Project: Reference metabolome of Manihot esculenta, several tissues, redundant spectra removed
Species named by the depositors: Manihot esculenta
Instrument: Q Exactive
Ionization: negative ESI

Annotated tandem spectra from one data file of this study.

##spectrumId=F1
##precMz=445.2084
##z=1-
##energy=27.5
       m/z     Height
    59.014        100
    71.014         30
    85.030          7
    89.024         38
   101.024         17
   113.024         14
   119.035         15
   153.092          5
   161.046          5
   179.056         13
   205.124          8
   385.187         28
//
Ion formula C21H33O10-; adduct and structure open. Estimated probability 0.99.
Annotated peaks: 59.014 C2H3O2-; 71.014 C3H3O2-; 85.030 C4H5O2-; 89.024 C3H5O3-; 101.024 C4H5O3-; 113.024 C5H5O3-; 119.035 C4H7O4-; 153.092 C9H13O2-; 161.046 C6H9O5-; 179.056 C6H11O6-; 205.124 C13H17O2-; 385.187 C19H29O8-

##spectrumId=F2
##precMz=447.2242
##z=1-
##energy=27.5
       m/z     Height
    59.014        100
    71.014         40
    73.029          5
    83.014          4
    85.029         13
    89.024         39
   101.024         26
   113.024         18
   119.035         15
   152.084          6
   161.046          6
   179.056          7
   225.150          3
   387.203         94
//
Ion formula C21H35O10-; adduct and structure open. Estimated probability 1.00.
Annotated peaks: 59.014 C2H3O2-; 71.014 C3H3O2-; 73.029 C3H5O2-; 83.014 C4H3O2-; 85.029 C4H5O2-; 89.024 C3H5O3-; 101.024 C4H5O3-; 113.024 C5H5O3-; 119.035 C4H7O4-; 161.046 C6H9O5-; 179.056 C6H11O6-; 387.203 C19H31O8-

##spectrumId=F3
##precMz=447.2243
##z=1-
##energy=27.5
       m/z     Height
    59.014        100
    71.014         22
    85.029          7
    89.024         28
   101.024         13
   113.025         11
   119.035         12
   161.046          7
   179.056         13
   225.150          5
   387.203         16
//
Ion formula C21H35O10-; adduct and structure open. Estimated probability 1.00.
Annotated peaks: 59.014 C2H3O2-; 71.014 C3H3O2-; 85.029 C4H5O2-; 89.024 C3H5O3-; 101.024 C4H5O3-; 113.025 C5H5O3-; 119.035 C4H7O4-; 161.046 C6H9O5-; 179.056 C6H11O6-; 225.150 C13H21O3-; 387.203 C19H31O8-

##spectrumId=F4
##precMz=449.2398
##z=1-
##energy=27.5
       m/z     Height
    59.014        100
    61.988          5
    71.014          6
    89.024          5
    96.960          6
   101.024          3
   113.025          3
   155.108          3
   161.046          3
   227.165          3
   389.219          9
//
Ion formula C21H37O10-; adduct and structure open. Estimated probability 1.00.
Candidates for C19H34O8 [M+CH3COO]-, with the chance of each: 7-Megastigmene-3,6,9-triol 9-glucoside, CC(C=CC1(O)C(C)CC(O)CC1(C)C)OC1OC(CO)C(O)C(O)C1O (9%); Rehmaionoside B, CC(O)C=CC1(O)C(C)(C)CCCC1(C)OC1OC(CO)C(O)C(O)C1O (4%); not listed (87%)
Annotated peaks: 59.014 C2H3O2-; 71.014 C3H3O2-; 89.024 C3H5O3-

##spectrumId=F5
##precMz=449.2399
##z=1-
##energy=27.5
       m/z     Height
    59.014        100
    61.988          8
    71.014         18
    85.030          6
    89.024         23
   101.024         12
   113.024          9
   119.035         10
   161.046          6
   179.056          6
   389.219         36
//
Ion formula C21H37O10-; adduct and structure open. Estimated probability 1.00.
Annotated peaks: 59.014 C2H3O2-; 71.014 C3H3O2-; 85.030 C4H5O2-; 89.024 C3H5O3-; 101.024 C4H5O3-; 113.024 C5H5O3-; 119.035 C4H7O4-; 161.046 C6H9O5-; 179.056 C6H11O6-; 389.219 C19H33O8-

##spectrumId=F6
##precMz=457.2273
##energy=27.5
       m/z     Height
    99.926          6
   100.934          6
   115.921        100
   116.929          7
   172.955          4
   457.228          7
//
No confident match or formula.

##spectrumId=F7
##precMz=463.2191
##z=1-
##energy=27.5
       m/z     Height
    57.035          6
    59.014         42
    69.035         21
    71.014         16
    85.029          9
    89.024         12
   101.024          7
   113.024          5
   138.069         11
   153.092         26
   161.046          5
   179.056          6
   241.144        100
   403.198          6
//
Ion C21H35O11-, likely [M+CH3COO]- of C19H32O9; structure open. Estimated probability 0.95.
Annotated peaks: 57.035 C3H5O-; 59.014 C2H3O2-; 69.035 C4H5O-; 71.014 C3H3O2-; 85.029 C4H5O2-; 89.024 C3H5O3-; 101.024 C4H5O3-; 113.024 C5H5O3-; 138.069 C8H10O2-•; 153.092 C9H13O2-; 161.046 C6H9O5-; 179.056 C6H11O6-; 241.144 C13H21O4-; 403.198 C19H31O9-

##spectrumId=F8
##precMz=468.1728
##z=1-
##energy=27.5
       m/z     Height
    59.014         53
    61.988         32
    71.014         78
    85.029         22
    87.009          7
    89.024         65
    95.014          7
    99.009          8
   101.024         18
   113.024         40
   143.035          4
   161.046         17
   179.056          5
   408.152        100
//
Ion formula C18H30NO13-; adduct and structure open. Estimated probability 0.99.
Annotated peaks: 59.014 C2H3O2-; 71.014 C3H3O2-; 85.029 C4H5O2-; 87.009 C3H3O3-; 89.024 C3H5O3-; 95.014 C5H3O2-; 99.009 C4H3O3-; 101.024 C4H5O3-; 113.024 C5H5O3-; 143.035 C6H7O4-; 161.046 C6H9O5-; 179.056 C6H11O6-; 408.152 C16H26NO11-

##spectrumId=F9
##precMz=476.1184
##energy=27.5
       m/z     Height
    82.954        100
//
No annotation.

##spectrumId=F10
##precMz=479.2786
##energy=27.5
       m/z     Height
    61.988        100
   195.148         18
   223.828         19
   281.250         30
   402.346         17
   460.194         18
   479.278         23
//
No confident match or formula.

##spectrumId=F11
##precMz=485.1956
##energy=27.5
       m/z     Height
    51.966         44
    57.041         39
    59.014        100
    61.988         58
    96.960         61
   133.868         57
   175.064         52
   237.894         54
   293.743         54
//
Unassigned.

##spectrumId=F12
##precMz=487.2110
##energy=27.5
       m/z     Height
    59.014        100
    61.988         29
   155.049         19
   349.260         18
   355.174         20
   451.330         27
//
Unassigned.

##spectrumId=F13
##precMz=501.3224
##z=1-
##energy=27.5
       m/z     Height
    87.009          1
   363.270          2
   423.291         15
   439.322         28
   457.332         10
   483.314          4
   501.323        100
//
Ion formula C30H45O6-; adduct and structure open. Estimated probability 1.00.
Annotated peaks: 87.009 C3H3O3-; 363.270 C26H35O-; 423.291 C28H39O3-; 439.322 C29H43O3-; 457.332 C29H45O4-; 501.323 precursor

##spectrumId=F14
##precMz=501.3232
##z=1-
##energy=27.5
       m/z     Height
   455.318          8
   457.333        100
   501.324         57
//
Ion formula C30H45O6-; adduct and structure open. Estimated probability 1.00.
Annotated peaks: 457.333 C29H45O4-; 501.324 precursor

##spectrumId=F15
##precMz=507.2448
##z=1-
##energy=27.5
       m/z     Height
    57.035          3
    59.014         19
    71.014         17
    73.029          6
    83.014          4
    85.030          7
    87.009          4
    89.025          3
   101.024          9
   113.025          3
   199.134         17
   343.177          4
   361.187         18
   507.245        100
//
Ion formula C23H39O12-; adduct and structure open. Estimated probability 1.00.
Annotated peaks: 57.035 C3H5O-; 59.014 C2H3O2-; 71.014 C3H3O2-; 73.029 C3H5O2-; 83.014 C4H3O2-; 85.030 C4H5O2-; 87.009 C3H3O3-; 89.025 C3H5O3-; 101.024 C4H5O3-; 113.025 C5H5O3-; 199.134 C11H19O3-; 343.177 C17H27O7-; 361.187 C17H29O8-; 507.245 precursor

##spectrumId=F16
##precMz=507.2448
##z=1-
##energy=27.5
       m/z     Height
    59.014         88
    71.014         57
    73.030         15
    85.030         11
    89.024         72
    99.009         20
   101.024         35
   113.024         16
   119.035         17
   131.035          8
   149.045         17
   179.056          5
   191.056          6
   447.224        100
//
Ion C23H39O12-, likely [M+CH3COO]- of C21H36O10; structure open. Class: Prenol lipids. Estimated probability 0.96.
Annotated peaks: 59.014 C2H3O2-; 71.014 C3H3O2-; 73.030 C3H5O2-; 85.030 C4H5O2-; 89.024 C3H5O3-; 99.009 C4H3O3-; 101.024 C4H5O3-; 113.024 C5H5O3-; 119.035 C4H7O4-; 131.035 C5H7O4-; 149.045 C5H9O5-; 179.056 C6H11O6-; 191.056 C7H11O6-; 447.224 C21H35O10-

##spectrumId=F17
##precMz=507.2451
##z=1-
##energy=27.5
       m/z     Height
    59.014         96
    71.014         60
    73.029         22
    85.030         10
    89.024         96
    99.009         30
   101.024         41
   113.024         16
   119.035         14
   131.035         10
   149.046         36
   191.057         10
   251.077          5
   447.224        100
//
Ion C23H39O12-, likely [M+CH3COO]- of C21H36O10; structure open. Class: Prenol lipids. Estimated probability 0.96.
Annotated peaks: 59.014 C2H3O2-; 71.014 C3H3O2-; 73.029 C3H5O2-; 85.030 C4H5O2-; 89.024 C3H5O3-; 99.009 C4H3O3-; 101.024 C4H5O3-; 113.024 C5H5O3-; 119.035 C4H7O4-; 131.035 C5H7O4-; 149.046 C5H9O5-; 191.057 C7H11O6-; 251.077 C9H15O8-; 447.224 C21H35O10-

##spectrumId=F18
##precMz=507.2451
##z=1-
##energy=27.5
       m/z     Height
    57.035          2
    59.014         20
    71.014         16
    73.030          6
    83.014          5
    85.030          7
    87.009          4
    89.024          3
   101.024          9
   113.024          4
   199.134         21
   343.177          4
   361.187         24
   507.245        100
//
Ion C23H39O12-, likely [M-H]- of C23H40O12; structure open. Estimated probability 1.00.
Annotated peaks: 57.035 C3H5O-; 59.014 C2H3O2-; 71.014 C3H3O2-; 73.030 C3H5O2-; 83.014 C4H3O2-; 85.030 C4H5O2-; 87.009 C3H3O3-; 89.024 C3H5O3-; 101.024 C4H5O3-; 113.024 C5H5O3-; 199.134 C11H19O3-; 361.187 C17H29O8-; 507.245 precursor

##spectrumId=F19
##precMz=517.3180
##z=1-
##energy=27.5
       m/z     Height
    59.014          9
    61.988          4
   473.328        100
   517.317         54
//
Ion formula C30H45O7-; adduct and structure open. Estimated probability 0.97.
Annotated peaks: 59.014 C2H3O2-; 473.328 C29H45O5-; 517.317 precursor

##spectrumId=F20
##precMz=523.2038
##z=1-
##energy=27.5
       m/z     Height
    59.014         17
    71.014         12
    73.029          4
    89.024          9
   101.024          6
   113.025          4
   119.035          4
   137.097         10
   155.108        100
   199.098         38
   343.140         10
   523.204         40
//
Ion C22H35O14-, likely [M-H]- of C22H36O14; structure open. Estimated probability 0.98.
Candidates for C22H36O14 [M-H]-, with the chance of each: CC(=CCCC(C)CC(=O)O)C(=O)OCC1OC(OC2OC(CO)C(O)C(O)C2O)C(O)C(O)C1O (in silico) (6%); CC(CC=CCC(C)C(=O)OCC1OC(OC2(CO)OC(CO)C(O)C2O)C(O)C(O)C1O)C(=O)O (in silico) (4%); not listed (90%)
Annotated peaks: 59.014 C2H3O2-; 71.014 C3H3O2-; 73.029 C3H5O2-; 89.024 C3H5O3-; 101.024 C4H5O3-; 137.097 C9H13O-; 155.108 C9H15O2-; 199.098 C10H15O4-; 343.140 C16H23O8-; 523.204 precursor
